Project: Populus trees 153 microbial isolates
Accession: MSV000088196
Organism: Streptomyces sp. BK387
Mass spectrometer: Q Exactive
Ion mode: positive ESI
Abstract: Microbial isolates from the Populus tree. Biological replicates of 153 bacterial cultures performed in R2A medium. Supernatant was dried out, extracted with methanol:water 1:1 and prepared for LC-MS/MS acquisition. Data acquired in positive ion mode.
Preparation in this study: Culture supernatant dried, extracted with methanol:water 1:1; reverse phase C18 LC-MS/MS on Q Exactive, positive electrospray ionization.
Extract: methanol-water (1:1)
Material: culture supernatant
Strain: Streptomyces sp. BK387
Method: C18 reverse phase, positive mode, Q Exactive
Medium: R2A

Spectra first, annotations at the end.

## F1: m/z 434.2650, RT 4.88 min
120.0809 | 49.8 "C8H10N+" / 128.1071 | 9.7 "C7H14NO+" / 162.0915 | 100.0 "C10H12NO+" / 163.0947 | 5.5 / 229.1702 | 13.6 "C15H21N2+" / 245.1861 | 9.1 "C12H25N2O3+" / 257.1650 | 18.1 "C16H21N2O+" / 275.1756 | 94.3 "C16H23N2O2+" / 276.1792 | 8.3 / 285.1605 | 4.2 "C17H21N2O2+" / 303.1706 | 10.3 "C17H23N2O3+"
## F2: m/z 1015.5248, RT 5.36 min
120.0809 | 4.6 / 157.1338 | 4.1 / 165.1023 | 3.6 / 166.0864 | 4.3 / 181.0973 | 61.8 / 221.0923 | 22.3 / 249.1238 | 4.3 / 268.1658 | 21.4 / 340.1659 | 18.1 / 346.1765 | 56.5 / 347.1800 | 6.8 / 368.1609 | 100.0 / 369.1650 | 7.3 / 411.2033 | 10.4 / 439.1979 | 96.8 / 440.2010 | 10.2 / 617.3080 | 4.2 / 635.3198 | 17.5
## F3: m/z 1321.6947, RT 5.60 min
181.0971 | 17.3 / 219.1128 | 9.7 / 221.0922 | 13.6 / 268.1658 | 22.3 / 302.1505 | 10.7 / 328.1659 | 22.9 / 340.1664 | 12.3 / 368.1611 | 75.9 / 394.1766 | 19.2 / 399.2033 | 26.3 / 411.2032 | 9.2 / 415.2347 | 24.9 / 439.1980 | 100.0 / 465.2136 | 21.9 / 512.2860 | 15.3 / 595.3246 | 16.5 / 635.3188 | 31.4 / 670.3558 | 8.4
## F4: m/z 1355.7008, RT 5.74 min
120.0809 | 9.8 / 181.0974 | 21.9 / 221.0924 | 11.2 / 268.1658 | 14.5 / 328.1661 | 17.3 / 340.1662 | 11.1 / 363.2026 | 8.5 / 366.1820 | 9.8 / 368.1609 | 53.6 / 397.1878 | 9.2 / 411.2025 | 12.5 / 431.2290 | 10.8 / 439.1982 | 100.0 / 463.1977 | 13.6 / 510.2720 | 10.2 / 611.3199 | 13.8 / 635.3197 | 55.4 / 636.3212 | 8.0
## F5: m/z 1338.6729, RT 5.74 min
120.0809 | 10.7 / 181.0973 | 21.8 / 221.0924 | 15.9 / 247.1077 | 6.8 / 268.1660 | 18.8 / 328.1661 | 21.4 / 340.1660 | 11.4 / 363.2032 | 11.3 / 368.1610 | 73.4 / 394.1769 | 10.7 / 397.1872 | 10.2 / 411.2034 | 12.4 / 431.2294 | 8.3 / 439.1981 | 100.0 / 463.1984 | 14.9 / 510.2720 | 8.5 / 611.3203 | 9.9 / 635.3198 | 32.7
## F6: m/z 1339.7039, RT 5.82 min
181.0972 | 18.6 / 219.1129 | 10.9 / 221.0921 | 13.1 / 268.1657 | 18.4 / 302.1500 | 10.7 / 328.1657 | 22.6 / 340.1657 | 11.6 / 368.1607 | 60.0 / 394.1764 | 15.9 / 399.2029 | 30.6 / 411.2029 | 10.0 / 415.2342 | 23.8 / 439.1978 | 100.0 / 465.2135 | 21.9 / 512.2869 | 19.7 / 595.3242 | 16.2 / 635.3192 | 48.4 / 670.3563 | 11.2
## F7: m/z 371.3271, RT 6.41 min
123.0806 | 4.8 "C8H11O+" / 129.1024 | 100.0 "C6H13N2O+" / 130.0864 | 29.0 "C6H12NO2+" / 147.1130 | 30.0 "C6H15N2O2+" / 308.2948 | 4.8 "C20H38NO+ (loss of CH5NO2)" / 335.3055 | 4.4 "C21H39N2O+ (loss of 2 H2O)" / 353.3170 | 7.3 "C21H41N2O2+ (loss of H2O)" / 354.3003 | 3.9 / 371.3275 | 84.7 "precursor"
## F8: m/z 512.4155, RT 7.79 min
133.0860 | 100.0 "C6H13O3+" / 134.0893 | 3.3 / 177.1124 | 28.1 "C8H17O4+" / 221.1386 | 4.4 "C10H21O5+" / 239.1493 | 5.6 "C10H23O6+" / 283.1754 | 6.5 "C12H27O7+" / 327.2017 | 35.3 "C14H31O8+" / 328.2055 | 3.6
## F9: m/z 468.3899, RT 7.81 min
133.0860 | 100.0 / 134.0894 | 4.3 / 177.1124 | 34.5 / 195.1229 | 8.6 "C8H19O5+" / 239.1492 | 8.4 "C10H23O6+" / 283.1755 | 70.4 "C12H27O7+" / 284.1791 | 6.1
## F10: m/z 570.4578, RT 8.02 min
133.0860 | 100.0 "C6H13O3+" / 177.1124 | 28.7 "C8H17O4+" / 221.1387 | 4.1 "C10H21O5+" / 283.1755 | 5.2 "C12H27O7+" / 327.2018 | 5.0 "C14H31O8+" / 371.2280 | 19.2 "C16H35O9+"
## F11: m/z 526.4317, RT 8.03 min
133.0860 | 100.0 / 134.0893 | 3.7 / 177.1123 | 26.2 / 221.1386 | 3.9 / 239.1492 | 6.1 "C10H23O6+" / 283.1753 | 5.9 "C12H27O7+" / 327.2016 | 34.0 "C14H31O8+" / 328.2050 | 3.1
## F12: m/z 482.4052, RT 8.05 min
133.0860 | 100.0 / 177.1124 | 33.0 / 195.1229 | 7.9 "C8H19O5+" / 239.1492 | 8.0 "C10H23O6+" / 283.1754 | 67.9 "C12H27O7+" / 284.1790 | 5.1
## F13: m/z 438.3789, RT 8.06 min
133.0860 | 97.9 / 134.0893 | 3.6 / 151.0967 | 9.9 "C6H15O4+" / 177.1123 | 15.7 / 195.1229 | 8.8 "C8H19O5+" / 239.1492 | 100.0 "C10H23O6+" / 240.1526 | 7.0
## F14: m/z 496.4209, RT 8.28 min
123.0417 | 3.4 / 133.0860 | 100.0 / 134.0893 | 3.1 / 177.1124 | 33.6 / 195.1229 | 7.3 "C8H19O5+" / 239.1492 | 9.5 "C10H23O6+" / 283.1755 | 67.4 "C12H27O7+" / 284.1789 | 3.7
## F15: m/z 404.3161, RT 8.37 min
120.0809 | 80.2 "C8H10N+" / 166.0864 | 100.0 "C9H12NO2+" / 167.0897 | 4.0 / 404.3220 | 7.5
## F16: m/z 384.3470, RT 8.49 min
109.1014 | 14.7 "C8H13+" / 111.1169 | 13.8 "C8H15+" / 114.0915 | 9.1 "C6H12NO+" / 121.1013 | 9.4 "C9H13+" / 123.0417 | 20.6 / 123.1169 | 9.8 "C9H15+" / 128.1071 | 8.1 "C7H14NO+" / 135.1169 | 12.6 "C10H15+" / 137.0574 | 14.1 / 149.1326 | 13.3 "C11H17+" / 163.1482 | 7.9 "C12H19+" / 197.0785 | 7.3 / 255.1205 | 28.4 / 303.3048 | 33.3 "C22H39+ (loss of CH7NO3)" / 321.3155 | 47.9 "C22H41O+ (loss of CH5NO2)" / 322.3193 | 7.0 / 338.3421 | 100.0 "C22H44NO+ (loss of CH2O2)" / 339.3458 | 16.1
## F17: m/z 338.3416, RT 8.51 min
100.0758 | 13.8 "C5H10NO+" / 109.1013 | 28.5 "C8H13+" / 111.0805 | 12.8 "C7H11O+" / 111.1169 | 27.1 "C8H15+" / 114.0914 | 16.8 "C6H12NO+" / 121.1013 | 27.0 "C9H13+" / 123.1170 | 17.9 "C9H15+" / 125.0961 | 11.1 "C8H13O+" / 128.1069 | 16.1 "C7H14NO+" / 135.1169 | 33.1 "C10H15+" / 139.1119 | 13.0 "C9H15O+" / 142.1227 | 11.1 "C8H16NO+" / 149.1327 | 24.8 "C11H17+" / 163.1483 | 16.4 "C12H19+" / 209.0787 | 12.0 / 303.3048 | 52.0 "C22H39+ (loss of H2O + NH3)" / 321.3156 | 49.4 "C22H41O+ (loss of NH3)" / 338.3420 | 100.0 "precursor"
## F18: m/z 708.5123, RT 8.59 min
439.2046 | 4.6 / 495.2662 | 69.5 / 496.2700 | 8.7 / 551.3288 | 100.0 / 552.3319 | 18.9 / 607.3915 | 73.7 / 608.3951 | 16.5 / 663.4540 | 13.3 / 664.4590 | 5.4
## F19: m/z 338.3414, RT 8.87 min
100.0757 | 10.8 / 107.0855 | 9.4 / 109.1013 | 18.7 "C8H13+" / 111.0804 | 11.4 / 111.1169 | 25.0 "C8H15+" / 114.0916 | 14.7 "C6H12NO+" / 121.1011 | 16.7 "C9H13+" / 123.1168 | 14.0 "C9H15+" / 135.1169 | 22.9 "C10H15+" / 137.1325 | 8.4 "C10H17+" / 139.1117 | 8.1 "C9H15O+" / 149.1327 | 18.4 "C11H17+" / 163.1480 | 16.0 "C12H19+" / 209.0787 | 15.2 / 256.2642 | 9.7 / 303.3048 | 42.7 "C22H39+ (loss of H2O + NH3)" / 321.3156 | 39.5 "C22H41O+ (loss of NH3)" / 338.3420 | 100.0 "precursor"
## F20: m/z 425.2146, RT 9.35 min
121.0625 | 14.8 "C6H10NaO+" / 123.0418 | 81.8 "C5H8NaO2+" / 137.0575 | 47.8 "C6H10NaO2+" / 177.0887 | 21.2 "C9H14NaO2+" / 179.0680 | 18.0 "C8H12NaO3+" / 179.1045 | 14.1 "C9H16NaO2+" / 181.0836 | 33.1 "C8H14NaO3+" / 193.0837 | 19.1 "C9H14NaO3+" / 195.0993 | 25.5 "C9H16NaO3+" / 209.0786 | 19.6 "C9H14NaO4+" / 223.0944 | 19.4 "C10H16NaO4+" / 237.1099 | 71.3 "C11H18NaO4+" / 239.0891 | 11.0 "C10H16NaO5+" / 293.1364 | 15.0 "C14H22NaO5+" / 295.1517 | 51.3 "C14H24NaO5+" / 351.1779 | 17.0 "C17H28NaO6+ (loss of C3H6O2)" / 365.1954 | 12.0 "C20H29O6+ (loss of H5NaO2)" / 425.2150 | 100.0 "precursor"
## F21: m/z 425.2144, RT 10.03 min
121.0624 | 18.0 "C6H10NaO+" / 123.0417 | 100.0 "C5H8NaO2+" / 137.0575 | 45.3 "C6H10NaO2+" / 177.0887 | 22.2 "C9H14NaO2+" / 179.0681 | 26.3 "C8H12NaO3+" / 181.0835 | 38.8 "C8H14NaO3+" / 193.0837 | 26.2 "C9H14NaO3+" / 195.0993 | 30.6 "C9H16NaO3+" / 209.0782 | 20.9 "C9H14NaO4+" / 211.0941 | 12.3 "C9H16NaO4+" / 223.0943 | 15.9 "C10H16NaO4+" / 235.1308 | 17.7 "C12H20NaO3+" / 237.1100 | 76.1 "C11H18NaO4+" / 255.1201 | 13.3 "C11H20NaO5+" / 293.1362 | 14.1 "C14H22NaO5+" / 295.1520 | 47.5 "C14H24NaO5+" / 351.1778 | 16.0 "C17H28NaO6+ (loss of C3H6O2)" / 425.2145 | 92.9 "precursor"

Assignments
F1 (434.2650): C23H36N3O5+; most likely C23H35N3O5 as [M+H]+. No structure assigned. Estimated probability 0.99.
F2 (1015.5248): Unknown.
F3 (1321.6947): No confident match or formula.
F4 (1355.7008): Unassigned.
F5 (1338.6729): Unassigned.
F6 (1339.7039): No annotation.
F7 (371.3271): The ion is C21H43N2O3+. Likely class: Carboxylic acids and derivatives. Estimated probability 1.00.
F8 (512.4155): C26H58NO8+; most likely C26H54O8 as [M+NH4]+. No structure assigned. Likely class: Organooxygen compounds. Estimated probability 0.96.
Chance of each structure for C26H54O8 [M+NH4]+: Dodecylheptaglycol, CCCCCCCCCCCCOCCOCCOCCOCCOCCOCCOCCO: 0.38; CCCCCCCCCCC(C)OCCOCCOCCOCCOCCOCCOCCO (in silico): 0.04; CCCCCCCC(CCCC)OCCOCCOCCOCCOCCOCCOCCO: 0.04; none of these: 0.54
F9 (468.3899): C24H54NO7+; most likely C24H50O7 as [M+NH4]+. No structure assigned. Estimated probability 0.96.
Chance of each structure for C24H50O7 [M+NH4]+: Hexaethylene glycol monododecyl ether, CCCCCCCCCCCCOCCOCCOCCOCCOCCOCCO: 0.30; CCCCCCCCCCC(C)OCCOCCOCCOCCOCCOCCO (in silico): 0.07; CC(C)CC(C)CC(CC(C)C)OCCOCCOCCOCCOCCOCCO: 0.07; none of these: 0.56
F10 (570.4578): C29H64NO9+; most likely C29H60O9 as [M+NH4]+. No structure assigned. Likely class: Organooxygen compounds. Estimated probability 0.92.
Chance of each structure for C29H60O9 [M+NH4]+: CCCCCCCCCCCC(C)OCCOCCOCCOCCOCCOCCOCCOCCO: 0.27; CCCCCCCCCCCCCOCCOCCOCCOCCOCCOCCOCCOCCO: 0.18; none of these: 0.55
F11 (526.4317): C27H60NO8+; most likely C27H56O8 as [M+NH4]+. No structure assigned. Likely class: Organooxygen compounds. Estimated probability 0.98.
Chance of each structure for C27H56O8 [M+NH4]+: CCCCCCCCCCCCCOCCOCCOCCOCCOCCOCCOCCO: 0.17; CCCCCCCCCCCC(C)OCCOCCOCCOCCOCCOCCOCCO (in silico): 0.09; none of these: 0.74
F12 (482.4052): C25H56NO7+; most likely C25H52O7 as [M+NH4]+. No structure assigned. Likely class: Organooxygen compounds.
Chance of each structure for C25H52O7 [M+NH4]+: CCCCCCCCCCCCCOCCOCCOCCOCCOCCOCCO: 0.24; CCCCCCCCCCCC(C)OCCOCCOCCOCCOCCOCCO (in silico): 0.08; none of these: 0.68
F13 (438.3789): C23H52NO6+; most likely C23H48O6 as [M+NH4]+. No structure assigned. Likely class: Organooxygen compounds.
Chance of each structure for C23H48O6 [M+NH4]+: 2-[2-[2-[2-(2-tridecoxyethoxy)ethoxy]ethoxy]ethoxy]ethanol, CCCCCCCCCCCCCOCCOCCOCCOCCOCCO: 0.13; CCCCCCCCCCCC(C)OCCOCCOCCOCCOCCO (in silico): 0.12; none of these: 0.75
F14 (496.4209): C26H58NO7+; most likely C26H54O7 as [M+NH4]+. No structure assigned.
Chance of each structure for C26H54O7 [M+NH4]+: 3,6,9,12,15,18-Hexaoxadotriacontan-1-ol, CCCCCCCCCCCCCCOCCOCCOCCOCCOCCOCCO: 0.43; CCCCCCCCCCCCC(C)OCCOCCOCCOCCOCCOCCO (in silico): 0.07; none of these: 0.50
F15 (404.3161): [M+H]+, C25H41NO3, CCCCCCCCCCCCCCCC(=O)NC(Cc1ccccc1)C(=O)O, Phe-C16:0 [level 2] Ambiguous: FA 16:0 amide of phenylalanine fits too.
F16 (384.3470): C23H46NO3+; most likely C23H45NO3 as [M+H]+. No structure assigned.
F17 (338.3416): The ion is C22H44NO+. Likely class: Fatty Acyls. Estimated probability 0.98.
F18 (708.5123): Not annotated.
F19 (338.3414): Level 3: C22H43NO | [M+H]+ | FA 22:1 amide or isomer. The chain is known only by its carbons and double bonds. Belongs to fatty acid amide.
F20 (425.2146): C20H34NaO8+; most likely C20H34O8 as [M+Na]+. No structure assigned.
F21 (425.2144): C20H34NaO8+; most likely C20H34O8 as [M+Na]+. No structure assigned.
